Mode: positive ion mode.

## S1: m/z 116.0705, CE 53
55.055 43 C4H7+
58.066 33 C3H8N+
59.073 15
69.097 13
72.081 100 C4H10N+
95.049 37
102.081 15
Ion formula C5H10NO2+; adduct and structure open. RT 4.6 min.

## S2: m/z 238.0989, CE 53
67.055 3 C5H7+
71.990 3
89.039 10 C7H5+
90.038 4
90.046 2
95.050 2
99.000 4 C5H4Cl+
115.055 8 C9H7+
116.062 8
125.016 100 C7H6Cl+
128.062 11 C10H8+•
129.070 7 C10H9+
149.016 2 C9H6Cl+
151.031 2 C9H8Cl+
152.027 3 C8H7ClN+
153.070 3
154.078 3
163.031 7 C10H8Cl+
165.011 4 C9H6ClO+
179.062 9
207.058 7
220.089 9
[M+H]+ of C13H16ClNO. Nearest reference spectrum Ketamine, CNC1(c2ccccc2Cl)CCCCC1=O; the fit is partial, so an isomer is as likely. (Benzene and substituted derivatives). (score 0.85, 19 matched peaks). RT 4.7 min.

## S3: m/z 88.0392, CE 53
70.029 3
70.065 4
71.013 100 C3H3O2+
80.908 3
88.040 21 C3H6NO2+ precursor
Ion formula C3H6NO2+; adduct and structure open. RT 4.8 min.

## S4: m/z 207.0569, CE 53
56.085 5
61.956 5
67.054 7 C5H7+
81.901 5
89.039 11 C7H5+
91.950 9
95.050 13 C6H7O+
102.047 8
104.049 5
105.045 6
115.054 16 C9H7+
116.062 12 C9H8+•
125.016 100 C7H6Cl+
128.062 7
129.070 7 C10H9+
152.063 5
165.011 10 C9H6ClO+
167.982 5
179.063 15 C11H12Cl+
207.058 21 C12H12ClO+ precursor
Ion formula C12H12ClO+; adduct and structure open. RT 4.8 min.
Possible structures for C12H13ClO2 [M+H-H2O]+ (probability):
2-(2-chlorophenyl)-2-hydroxycyclohexan-1-one, O=C1CCCCC1(O)c1ccccc1Cl 0.15
something else 0.85

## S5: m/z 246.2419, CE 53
55.055 10 C4H7+
57.070 10 C4H9+
58.066 77 C3H8N+
169.167 8
188.057 8
206.085 8
246.244 100 C14H32NO2+ precursor
Ion formula C14H32NO2+; adduct and structure open. RT 4.9 min.

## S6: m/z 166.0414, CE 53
89.039 42 C7H5+
90.047 13 C7H6+•
99.000 19 C5H4Cl+
102.986 5
122.125 6
125.016 100 C7H6Cl+
Ion formula C9H9ClN+; adduct and structure open. Likely class: Benzene and substituted derivatives. RT 4.9 min.

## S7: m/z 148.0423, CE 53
57.988 4
58.995 100 C2H3S+
60.906 2
61.011 3
64.927 12
76.022 4
85.011 26 C4H5S+
86.990 13 C3H3OS+
91.949 3
102.038 8 C4H8NS+
105.001 7 C3H5O2S+
131.017 9 C5H7O2S+
148.043 9 C5H10NO2S+ precursor
Ion formula C5H10NO2S+; adduct and structure open. Likely class: Carboxylic acids and derivatives. RT 4.9 min.

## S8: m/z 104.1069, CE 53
58.066 19 C3H8N+
60.081 29 C3H10N+
98.901 2
104.107 100 C5H14NO+ precursor
Ion formula C5H14NO+; adduct and structure open. Likely class: Organonitrogen compounds. RT 4.9 min.

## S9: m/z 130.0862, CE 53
56.050 83 C3H6N+
57.070 66 C4H9+
62.080 41
71.013 51 C3H3O2+
74.097 51 C4H12N+
84.045 87 C4H6NO+
84.081 100 C5H10N+
87.005 53
88.039 71 C3H6NO2+
113.964 50
Ion formula C6H12NO2+; adduct and structure open. RT 5.0 min.
Possible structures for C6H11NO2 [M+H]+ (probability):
2-iminohexanoic acid, CCCCC(=N)C(=O)O 0.26
2-imino-4-methylpentanoic acid, CC(C)CC(=N)C(=O)O 0.03
something else 0.71

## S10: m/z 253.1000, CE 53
79.054 18 C6H7+
91.055 40 C7H7+
93.070 20 C7H9+
95.049 38 C6H7O+
103.054 70 C8H7+
105.045 14 C6H5N2+
105.070 35 C8H9+
108.081 14 C7H10N+
117.058 59 C8H7N+•
118.065 14 C8H8N+
120.081 74 C8H10N+
130.066 80 C9H8N+
131.073 27 C9H9N+•
132.081 50 C9H10N+
148.022 15 C8H6NS+
162.037 20 C9H8NS+
164.053 19 C9H10NS+
179.064 19 C9H11N2S+
180.048 33 C9H10NOS+
191.064 78 C10H11N2S+
235.090 12 C12H15N2OS+
253.101 100 C12H17N2O2S+ precursor
C12H17N2O2S+; most likely C12H16N2O2S as [M+H]+. No structure assigned. RT 5.0 min.

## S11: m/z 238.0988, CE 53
67.055 3 C5H7+
89.039 9 C7H5+
90.047 3
99.000 4 C5H4Cl+
115.055 9 C9H7+
116.062 8
125.016 100 C7H6Cl+ chlorobenzyl
128.062 11 C10H8+•
129.070 7 C10H9+
130.078 2
149.016 2 C9H6Cl+
151.031 2 C9H8Cl+
152.026 3 C8H7ClN+
153.070 3
154.078 2
163.031 6 C10H8Cl+
165.011 3 C9H6ClO+
179.063 9
189.047 2
207.058 7
220.089 8
238.100 24 C13H17ClNO+ precursor
Neutral formula C13H16ClNO ([M+H]+); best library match Ketamine, SMILES CNC1(c2ccccc2Cl)CCCCC1=O. Belongs to Benzene and substituted derivatives. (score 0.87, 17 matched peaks). RT 5.1 min.

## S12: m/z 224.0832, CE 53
56.943 7
67.055 3
72.937 6
89.039 8 C7H5+
90.047 3
91.949 2
115.055 9 C9H7+
116.062 10
125.016 100 C7H6Cl+
128.063 9
129.070 6 C10H9+
143.073 3
152.062 5
153.071 4
163.032 4
165.010 5 C9H6ClO+
179.063 12 C11H12Cl+
181.113 2
183.801 2
207.058 16 C12H12ClO+
224.085 5 C12H15ClNO+ precursor
Ion formula C12H15ClNO+; adduct and structure open. Likely class: Benzene and substituted derivatives. RT 5.1 min.

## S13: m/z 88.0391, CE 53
58.066 3
70.029 3
70.065 8
71.013 100 C3H3O2+
88.040 20 C3H6NO2+ precursor
Ion formula C3H6NO2+; adduct and structure open. RT 5.2 min.

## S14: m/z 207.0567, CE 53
89.039 9 C7H5+
95.049 14 C6H7O+
99.001 8 C5H4Cl+
115.055 8 C9H7+
125.016 100 C7H6Cl+
128.062 8
129.070 14 C10H9+
153.069 8
165.011 8 C9H6ClO+
171.966 7
179.062 9 C11H12Cl+
207.057 30 C12H12ClO+ precursor
Ion formula C12H12ClO+; adduct and structure open. RT 5.2 min.
Possible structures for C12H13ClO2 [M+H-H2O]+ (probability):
2-(2-chlorophenyl)-2-hydroxycyclohexan-1-one, O=C1CCCCC1(O)c1ccccc1Cl 0.15
something else 0.85

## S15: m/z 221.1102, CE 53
57.005 4
57.041 4
58.066 5 C3H8N+
62.006 8 CH4NS+
67.042 5
71.990 28 C2H2NS+
73.011 11 C3H5S+
79.054 6
83.936 4
90.037 45 C3H8NS+
95.049 9
103.055 9 C8H7+
105.070 17 C8H9+
106.066 12 C7H8N+
120.081 10 C8H10N+
129.831 4
132.081 5
147.092 5 C9H11N2+
164.053 13 C9H10NS+
221.111 100 C12H17N2S+ precursor
[M+H]+ of C12H16N2S. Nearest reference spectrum Xylazine, Cc1cccc(C)c1NC1=NCCCS1; the fit is partial, so an isomer is as likely. Class: Benzene and substituted derivatives. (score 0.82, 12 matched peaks). RT 5.2 min.

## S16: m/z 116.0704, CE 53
55.055 32 C4H7+
58.066 37 C3H8N+
58.960 10
59.073 16
64.097 11
72.081 100 C4H10N+
87.022 10
91.056 11
97.073 11
Ion formula C5H10NO2+; adduct and structure open. RT 5.2 min.

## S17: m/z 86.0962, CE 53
51.018 7
56.050 27 C3H6N+
58.066 54 C3H8N+
65.957 7
71.073 100
86.097 100 C5H12N+ precursor
Ion formula C5H12N+; adduct and structure open. Likely class: Organonitrogen compounds. RT 5.2 min.

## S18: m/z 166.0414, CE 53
55.025 3
63.023 7 C5H3+
72.984 5 C3H2Cl+
89.039 36 C7H5+
90.047 11 C7H6+•
99.000 21 C5H4Cl+
119.154 4
125.016 100 C7H6Cl+
Ion formula C9H9ClN+; adduct and structure open. Likely class: Benzene and substituted derivatives. RT 5.3 min.

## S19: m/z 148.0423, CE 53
57.024 2
57.987 3
58.066 2
58.995 100 C2H3S+
61.011 2
64.928 7
68.050 4
76.022 5 C2H6NS+
85.011 25 C4H5S+
86.990 14 C3H3OS+
102.037 9 C4H8NS+
105.001 4 C3H5O2S+
131.017 7 C5H7O2S+
148.043 9 C5H10NO2S+ precursor
Ion formula C5H10NO2S+; adduct and structure open. Likely class: Carboxylic acids and derivatives. RT 5.3 min.

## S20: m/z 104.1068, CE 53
58.066 36 C3H8N+
60.081 59 C3H10N+
64.944 3
67.066 3
104.107 100 C5H14NO+ precursor
Ion formula C5H14NO+; adduct and structure open. Likely class: Organonitrogen compounds. RT 5.3 min.

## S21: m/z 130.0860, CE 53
56.050 49 C3H6N+
57.070 22 C4H9+
71.013 16 C3H3O2+
72.938 23
84.045 100 C4H6NO+
87.004 26
88.039 32 C3H6NO2+
90.119 17
115.972 16
Ion formula C6H12NO2+; adduct and structure open. RT 5.3 min.

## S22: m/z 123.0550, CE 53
80.050 18 C5H6N+
81.094 13
87.909 13
95.061 33 C5H7N2+
123.056 100 C6H7N2O+ precursor
Ion formula C6H7N2O+; adduct and structure open. RT 5.3 min.
Possible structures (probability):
gaboxadol, Oc1noc2c1CCNC2 as [M+H-H2O]+ 0.10
4-prop-2-enylimidazol-2-one, C=CCC1=NC(=O)N=C1 as [M+H]+ 0.04
CC1=NNC(=O)C12C=C2 as [M+H]+ (in silico) 0.03
something else 0.83

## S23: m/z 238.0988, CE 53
67.054 2 C5H7+
89.039 10 C7H5+
99.000 4 C5H4Cl+
115.055 6 C9H7+
116.062 8
125.016 100 C7H6Cl+ chlorobenzyl
128.062 11 C10H8+•
129.070 6 C10H9+
130.078 2
141.070 1 C11H9+
149.016 2 C9H6Cl+
151.031 2 C9H8Cl+
152.027 3 C8H7ClN+
152.063 2
153.070 4
154.079 3
163.031 6 C10H8Cl+
165.011 3 C9H6ClO+
179.062 7
207.058 4
220.089 8
238.100 18 C13H17ClNO+ precursor
Neutral formula C13H16ClNO ([M+H]+); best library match Ketamine, SMILES CNC1(c2ccccc2Cl)CCCCC1=O. A positional isomer or stereoisomer could give the same spectrum. (Benzenoids > Benzene and substituted derivatives). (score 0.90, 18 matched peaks). RT 5.5 min.

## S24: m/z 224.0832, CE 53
56.943 11
67.055 4
72.937 10
89.039 8 C7H5+
90.948 4
91.951 4
95.049 4 C6H7O+
113.964 7
115.055 8 C9H7+
116.062 10 C9H8+•
125.016 100 C7H6Cl+
128.063 13 C10H8+•
129.070 5 C10H9+
131.975 4
152.063 5
153.070 8
154.078 4
163.031 3
165.011 3
179.062 8 C11H12Cl+
207.058 17 C12H12ClO+
224.084 5 C12H15ClNO+ precursor
Ion formula C12H15ClNO+; adduct and structure open. Likely class: Benzene and substituted derivatives. RT 5.5 min.

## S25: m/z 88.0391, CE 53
52.897 2
58.065 5
70.029 3
70.065 8
71.013 100 C3H3O2+
88.040 26 C3H6NO2+ precursor
Ion formula C3H6NO2+; adduct and structure open. RT 5.6 min.

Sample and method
Species: Rattus norvegicus
Instrument: Thermo Q Exactive Orbitrap
Time: 3 weeks treatment
Health: control (group housed)
Treatment: vehicle (saline)
Material: serum
Sample: chromatography: HILIC; SeQuant ZIC-HILIC (150 x 2.1mm,5um); group: Control
Dataset: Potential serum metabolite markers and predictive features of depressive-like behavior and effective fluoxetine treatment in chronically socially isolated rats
